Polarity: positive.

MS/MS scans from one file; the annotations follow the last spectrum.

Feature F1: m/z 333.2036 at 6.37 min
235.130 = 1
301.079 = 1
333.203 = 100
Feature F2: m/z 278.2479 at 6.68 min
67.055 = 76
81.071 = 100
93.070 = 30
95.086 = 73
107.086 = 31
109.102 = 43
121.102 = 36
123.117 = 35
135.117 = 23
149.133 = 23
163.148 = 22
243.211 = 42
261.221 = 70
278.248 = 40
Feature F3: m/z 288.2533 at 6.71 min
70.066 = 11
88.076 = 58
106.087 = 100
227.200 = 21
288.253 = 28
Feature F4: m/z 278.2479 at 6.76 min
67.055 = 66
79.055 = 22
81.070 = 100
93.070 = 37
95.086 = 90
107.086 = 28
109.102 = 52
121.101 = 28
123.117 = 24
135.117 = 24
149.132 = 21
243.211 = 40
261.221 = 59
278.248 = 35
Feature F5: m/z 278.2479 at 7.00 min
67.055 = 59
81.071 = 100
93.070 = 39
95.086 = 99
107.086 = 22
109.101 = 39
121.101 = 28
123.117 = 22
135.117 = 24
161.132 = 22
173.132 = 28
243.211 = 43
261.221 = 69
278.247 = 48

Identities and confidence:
F1 (333.2036): Composition C18H30NaO4+; not identified further. Another ion of the same compound would help confirm this.
Annotated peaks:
235.130: C12H20NaO3+
333.203: C18H30NaO4+ (precursor)
F2 (278.2479): Composition C18H32NO+; not identified further. Likely class: Fatty Acyls.
Annotated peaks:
67.055: C5H7+
81.071: C6H9+
93.070: C7H9+
95.086: C7H11+
107.086: C8H11+
109.102: C8H13+
121.102: C9H13+
123.117: C9H15+
135.117: C10H15+
149.133: C11H17+
163.148: C12H19+
243.211: C18H27+
261.221: C18H29O+
278.248: C18H32NO+ (precursor)
F3 (288.2533): C16H33NO3, seen as [M+H]+. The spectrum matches Lauryl diethanolamide, C(CCCC)CCCCCCC(=O)N(CCO)CCO (MSI level 2). Chain, branch and double-bond positions are not determined. Compound class: Lipids and lipid-like molecules > Fatty Acyls.
Annotated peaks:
70.066: C4H8N+
88.076: C4H10NO+
106.087: C4H12NO2+
227.200: C14H27O2+
288.253: C16H34NO3+ (precursor)
F4 (278.2479): Composition C18H32NO+; not identified further. Likely class: Fatty Acyls.
Annotated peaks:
67.055: C5H7+
79.055: C6H7+
81.070: C6H9+
93.070: C7H9+
95.086: C7H11+
107.086: C8H11+
109.102: C8H13+
121.101: C9H13+
123.117: C9H15+
135.117: C10H15+
149.132: C11H17+
243.211: C18H27+
261.221: C18H29O+
278.248: C18H32NO+ (precursor)
F5 (278.2479): Composition C18H32NO+; not identified further.
Annotated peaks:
67.055: C5H7+
81.071: C6H9+
93.070: C7H9+
95.086: C7H11+
107.086: C8H11+
109.101: C8H13+
121.101: C9H13+
123.117: C9H15+
135.117: C10H15+
161.132: C12H17+
243.211: C18H27+
261.221: C18H29O+
278.247: C18H32NO+ (precursor)
